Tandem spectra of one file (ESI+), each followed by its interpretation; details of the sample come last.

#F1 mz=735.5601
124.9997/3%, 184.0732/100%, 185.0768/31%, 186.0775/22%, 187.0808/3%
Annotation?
No confident match or formula. tR 51.1 min.

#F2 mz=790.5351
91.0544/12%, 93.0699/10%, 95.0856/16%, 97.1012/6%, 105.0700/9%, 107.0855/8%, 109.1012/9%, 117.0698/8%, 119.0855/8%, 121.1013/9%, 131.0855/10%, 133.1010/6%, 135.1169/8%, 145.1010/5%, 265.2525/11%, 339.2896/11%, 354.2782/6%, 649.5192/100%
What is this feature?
PE 40:7, C45H76NO8P, [M+H]+; phosphatidylethanolamine by its class-specific fragments. Sum composition; the individual chains are not resolved. tR 52.1 min.
Peak assignments: 91.0544: C7H7+; 93.0699: C7H9+; 95.0856: C7H11+; 97.1012: C7H13+; 105.0700: C8H9+; 107.0855: C8H11+; 109.1012: C8H13+; 117.0698: C9H9+; 119.0855: C9H11+; 121.1013: C9H13+; 131.0855: C10H11+; 133.1010: C10H13+; 135.1169: C10H15+; 145.1010: C11H13+; 265.2525: C18H33O+; 339.2896: C21H39O3+; 649.5192: C43H69O4+

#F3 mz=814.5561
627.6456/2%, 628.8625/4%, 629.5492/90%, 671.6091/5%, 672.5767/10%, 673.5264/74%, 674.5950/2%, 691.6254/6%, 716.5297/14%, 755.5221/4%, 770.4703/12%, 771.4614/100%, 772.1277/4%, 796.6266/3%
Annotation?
[M+H]+ of PS 38:3, C44H80NO10P (rule-based lipid annotation). tR 52.3 min.
Peak assignments: 629.5492: C41H73O4+; 672.5767: C39H78NO7+

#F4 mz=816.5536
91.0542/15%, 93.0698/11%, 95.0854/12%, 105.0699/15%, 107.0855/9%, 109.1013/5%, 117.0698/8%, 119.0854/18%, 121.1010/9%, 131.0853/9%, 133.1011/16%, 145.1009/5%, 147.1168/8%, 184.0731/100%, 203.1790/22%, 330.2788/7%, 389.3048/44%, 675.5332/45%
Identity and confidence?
Ion formula C47H79NO8P+; adduct and structure open. tR 52.7 min.
Peak assignments: 91.0542: C7H7+; 93.0698: C7H9+; 95.0854: C7H11+; 105.0699: C8H9+; 107.0855: C8H11+; 109.1013: C8H13+; 117.0698: C9H9+; 119.0854: C9H11+; 121.1010: C9H13+; 131.0853: C10H11+; 133.1011: C10H13+; 145.1009: C11H13+; 147.1168: C11H15+; 184.0731: C5H15NO4P+; 203.1790: C15H23+; 330.2788: C22H36NO+; 389.3048: C25H41O3+

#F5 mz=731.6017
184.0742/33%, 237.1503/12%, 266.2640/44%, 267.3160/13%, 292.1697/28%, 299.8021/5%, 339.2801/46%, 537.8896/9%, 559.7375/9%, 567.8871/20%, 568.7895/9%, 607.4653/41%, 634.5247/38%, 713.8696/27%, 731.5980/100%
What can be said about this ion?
[M+H]+ of SM 36:1;O2, C41H83N2O6P (rule-based lipid annotation). tR 53.5 min.
Peak assignments: 184.0742: C5H15NO4P+; 237.1503: C17H19N+•; 731.5980: C41H84N2O6P+ precursor

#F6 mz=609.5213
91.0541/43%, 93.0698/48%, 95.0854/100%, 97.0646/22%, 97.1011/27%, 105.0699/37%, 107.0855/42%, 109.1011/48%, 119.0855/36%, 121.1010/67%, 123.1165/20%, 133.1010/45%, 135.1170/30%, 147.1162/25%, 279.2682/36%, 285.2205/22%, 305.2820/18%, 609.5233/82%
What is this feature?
Best formula C41H68O3 as [M+H]+; not identified further. tR 54.9 min.
Peak assignments: 91.0541: C7H7+; 93.0698: C7H9+; 95.0854: C7H11+; 97.0646: C6H9O+; 97.1011: C7H13+; 105.0699: C8H9+; 107.0855: C8H11+; 109.1011: C8H13+; 119.0855: C9H11+; 121.1010: C9H13+; 123.1165: C9H15+; 133.1010: C10H13+; 135.1170: C10H15+; 147.1162: C11H15+; 279.2682: C19H35O+; 285.2205: C20H29O+; 609.5233: C41H69O3+ precursor

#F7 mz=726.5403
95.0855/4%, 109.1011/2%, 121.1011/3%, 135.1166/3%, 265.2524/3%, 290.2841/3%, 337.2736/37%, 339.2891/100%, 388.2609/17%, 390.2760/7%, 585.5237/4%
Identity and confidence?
Ion formula C41H77NO7P+; adduct and structure open. Likely class: Glycerophospholipids. tR 55.5 min.
Peak assignments: 95.0855: C7H11+; 337.2736: C21H37O3+; 339.2891: C21H39O3+; 388.2609: C20H39NO4P+; 390.2760: C20H41NO4P+; 585.5237: C39H69O3+

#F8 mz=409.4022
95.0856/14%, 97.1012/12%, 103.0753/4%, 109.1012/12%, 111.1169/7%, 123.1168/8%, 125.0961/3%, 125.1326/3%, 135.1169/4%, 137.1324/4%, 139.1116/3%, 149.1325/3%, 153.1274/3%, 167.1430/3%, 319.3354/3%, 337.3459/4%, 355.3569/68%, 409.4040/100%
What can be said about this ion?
Ion C27H53O2+; neutral C27H52O2, RDBE 2; structure open. tR 55.8 min.
Peak assignments: 95.0856: C7H11+; 97.1012: C7H13+; 103.0753: C5H11O2+; 109.1012: C8H13+; 111.1169: C8H15+; 123.1168: C9H15+; 125.1326: C9H17+; 135.1169: C10H15+; 137.1324: C10H17+; 139.1116: C9H15O+; 149.1325: C11H17+; 153.1274: C10H17O+; 319.3354: C23H43+ (C4H10O2 lost); 337.3459: C23H45O+ (C4H8O lost); 355.3569: C23H47O2+ (C4H6 lost); 409.4040: C27H53O2+ precursor

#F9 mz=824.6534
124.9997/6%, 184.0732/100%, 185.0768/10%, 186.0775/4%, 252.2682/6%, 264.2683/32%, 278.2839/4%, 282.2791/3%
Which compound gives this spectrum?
ether phosphatidylcholine; PC O-40:4; C48H90NO7P; [M+H]+. Sum composition; the individual chains are not resolved. tR 58.0 min.
Peak assignments: 124.9997: C2H6O4P+; 184.0732: C5H15NO4P+; 252.2682: C17H34N+; 264.2683: C18H34N+

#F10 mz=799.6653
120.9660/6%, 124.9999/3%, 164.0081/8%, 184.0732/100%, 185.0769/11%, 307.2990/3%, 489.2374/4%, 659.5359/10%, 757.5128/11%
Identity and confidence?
Fragments are those of a sphingomyelin. Mass fits SM 41:2;O2, C46H91N2O6P, as [M+H]+. tR 58.5 min.
Peak assignments: 184.0732: C5H15NO4P+; 659.5359: C38H76O6P+

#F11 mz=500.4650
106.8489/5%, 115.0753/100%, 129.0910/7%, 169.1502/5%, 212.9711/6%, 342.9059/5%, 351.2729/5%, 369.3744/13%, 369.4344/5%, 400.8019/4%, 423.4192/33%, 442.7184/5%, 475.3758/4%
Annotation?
Ion formula C30H62NO4+; adduct and structure open. tR 60.3 min.
Peak assignments: 115.0753: C6H11O2+; 129.0910: C7H13O2+; 423.4192: C28H55O2+ (C2H7NO2 lost)

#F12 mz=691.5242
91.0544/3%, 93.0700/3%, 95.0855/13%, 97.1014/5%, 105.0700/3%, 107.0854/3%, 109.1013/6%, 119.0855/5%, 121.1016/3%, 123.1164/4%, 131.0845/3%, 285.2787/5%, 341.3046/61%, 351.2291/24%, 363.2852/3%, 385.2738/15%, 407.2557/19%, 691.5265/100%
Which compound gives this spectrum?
Ion formula probably C43H72NaO5+. tR 60.7 min.
Peak assignments: 91.0544: C7H7+; 93.0700: C7H9+; 95.0855: C7H11+; 97.1014: C7H13+; 105.0700: C8H9+; 107.0854: C8H11+; 109.1013: C8H13+; 119.0855: C9H11+; 121.1016: C9H13+; 123.1164: C9H15+; 131.0845: C10H11+; 285.2787: C18H37O2+; 341.3046: C21H41O3+; 351.2291: C22H32NaO2+; 363.2852: C21H40NaO3+; 385.2738: C25H37O3+; 407.2557: C25H36NaO3+; 691.5265: C43H72NaO5+ precursor

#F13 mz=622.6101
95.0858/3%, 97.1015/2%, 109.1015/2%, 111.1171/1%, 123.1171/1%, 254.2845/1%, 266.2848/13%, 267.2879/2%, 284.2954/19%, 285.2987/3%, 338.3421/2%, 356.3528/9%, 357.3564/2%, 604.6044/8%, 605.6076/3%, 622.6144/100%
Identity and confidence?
C40H80NO3+; most likely C40H79NO3 as [M+H]+. No structure assigned. Likely class: Sphingolipids. tR 61.2 min.
Peak assignments: 95.0858: C7H11+; 97.1015: C7H13+; 109.1015: C8H13+; 111.1171: C8H15+; 123.1171: C9H15+; 254.2845: C17H36N+; 266.2848: C18H36N+; 284.2954: C18H38NO+; 338.3421: C22H44NO+; 356.3528: C22H46NO2+; 604.6044: C40H78NO2+ (H2O lost); 622.6144: C40H80NO3+ precursor

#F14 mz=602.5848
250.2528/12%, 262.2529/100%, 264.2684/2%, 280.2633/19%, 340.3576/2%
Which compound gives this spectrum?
Ion formula C40H76NO2+; adduct and structure open. Likely class: Fatty Acyls. tR 62.0 min.
Peak assignments: 250.2528: C17H32N+; 262.2529: C18H32N+; 280.2633: C18H34NO+

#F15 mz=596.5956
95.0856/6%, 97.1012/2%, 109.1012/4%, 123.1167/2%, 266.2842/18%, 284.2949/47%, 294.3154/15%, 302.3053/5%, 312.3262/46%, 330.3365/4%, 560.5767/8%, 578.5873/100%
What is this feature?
Lipid Cer 38:0;O2 (C38H77NO3, [M+H]+), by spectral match. Only the total of carbons and double bonds is known. tR 62.3 min.
Peak assignments: 95.0856: C7H11+; 97.1012: C7H13+; 109.1012: C8H13+; 123.1167: C9H15+; 266.2842: C18H36N+; 284.2949: C18H38NO+; 294.3154: C20H40N+; 302.3053: C18H40NO2+; 312.3262: C20H42NO+; 330.3365: C20H44NO2+; 560.5767: C38H74NO+ (2 H2O lost); 578.5873: C38H76NO2+ (H2O lost)

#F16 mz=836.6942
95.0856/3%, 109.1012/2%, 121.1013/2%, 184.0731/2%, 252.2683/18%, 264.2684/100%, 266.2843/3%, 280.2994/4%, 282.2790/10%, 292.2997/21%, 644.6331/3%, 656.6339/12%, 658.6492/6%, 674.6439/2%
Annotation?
hexosylceramide; HexCer 18:1;O2/26:2; C50H93NO8; [M+H]+. tR 62.6 min.
Peak assignments: 252.2683: C17H34N+; 264.2684: C18H34N+; 282.2790: C18H36NO+; 292.2997: C20H38N+; 656.6339: C44H82NO2+; 658.6492: C44H84NO2+

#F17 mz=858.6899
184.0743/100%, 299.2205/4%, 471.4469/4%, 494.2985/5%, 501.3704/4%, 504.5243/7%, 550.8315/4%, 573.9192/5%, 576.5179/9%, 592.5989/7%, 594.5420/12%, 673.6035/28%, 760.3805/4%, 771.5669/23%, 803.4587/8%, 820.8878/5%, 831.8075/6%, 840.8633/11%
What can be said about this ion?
phosphatidylcholine; PC 41:1; C49H96NO8P; [M+H]+. Only the total of carbons and double bonds is known. tR 63.5 min.
Peak assignments: 299.2205: C17H31O4+

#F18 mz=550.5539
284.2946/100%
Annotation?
Ion formula C36H72NO2+; adduct and structure open. tR 66.2 min.
Peak assignments: 284.2946: C18H38NO+

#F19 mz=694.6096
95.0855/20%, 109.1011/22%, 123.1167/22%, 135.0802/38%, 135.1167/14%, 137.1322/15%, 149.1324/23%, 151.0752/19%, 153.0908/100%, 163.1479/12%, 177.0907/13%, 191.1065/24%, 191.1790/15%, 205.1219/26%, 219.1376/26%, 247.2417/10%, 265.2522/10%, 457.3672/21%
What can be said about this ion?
C46H80NO3+; most likely C46H76O3 as [M+NH4]+. No structure assigned. Likely class: Prenol lipids. tR 70.1 min.
Ranked candidates for C46H76O3 [M+NH4]+: CCCCCCCCCCCCCCCCCC(=O)Oc1cc2c(c(C)c1C)OC(C)(CCC=C(C)CCC=C(C)CCC=C(C)C)CC2 (in silico), p=11%; other, p=89%
Peak assignments: 95.0855: C7H11+; 109.1011: C8H13+; 123.1167: C9H15+; 135.0802: C9H11O+; 135.1167: C10H15+; 137.1322: C10H17+; 149.1324: C11H17+; 151.0752: C9H11O2+; 153.0908: C9H13O2+; 163.1479: C12H19+; 177.0907: C11H13O2+; 191.1065: C12H15O2+; 191.1790: C14H23+; 205.1219: C13H17O2+; 219.1376: C14H19O2+; 247.2417: C18H31+; 265.2522: C18H33O+; 457.3672: C30H49O3+

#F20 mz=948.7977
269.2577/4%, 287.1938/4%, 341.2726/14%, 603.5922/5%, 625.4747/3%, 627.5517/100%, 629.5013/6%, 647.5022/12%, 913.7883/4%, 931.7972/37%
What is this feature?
Ion formula C61H106NO6+; adduct and structure open. Likely class: Glycerolipids. tR 70.7 min.
Peak assignments: 341.2726: C23H35NO+•; 627.5517: C45H71O+; 647.5022: C43H67O4+; 931.7972: C61H105NO5+•

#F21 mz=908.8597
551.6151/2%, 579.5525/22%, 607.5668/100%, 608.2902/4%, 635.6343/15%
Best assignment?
Level 3: TG 54:0 | C57H110O6 | [M+NH4]+. Only the total of carbons and double bonds is known. tR 73.4 min.
Peak assignments: 607.5668: C39H75O4+; 635.6343: C42H83O3+

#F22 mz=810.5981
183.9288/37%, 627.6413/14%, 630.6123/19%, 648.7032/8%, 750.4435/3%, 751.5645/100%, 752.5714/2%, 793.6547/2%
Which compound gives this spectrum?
Ion formula C46H85NO8P+; adduct and structure open. Likely class: Glycerophospholipids. tR 78.5 min.
Peak assignments: 627.6413: C44H83O+; 751.5645: C44H80O7P+ (C2H5NO lost)

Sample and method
Organism or sample type: Mus musculus
MS platform: LTQ Orbitrap Velos
Study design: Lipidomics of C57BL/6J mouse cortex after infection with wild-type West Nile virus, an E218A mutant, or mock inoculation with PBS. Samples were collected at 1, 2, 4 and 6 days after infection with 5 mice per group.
Material: brain cortex
Time: 6 days
Treatment: West Nile virus E218A mutant
Extract: MPLEx chloroform/methanol, lipid phase
Strain: C57BL/6J
Method: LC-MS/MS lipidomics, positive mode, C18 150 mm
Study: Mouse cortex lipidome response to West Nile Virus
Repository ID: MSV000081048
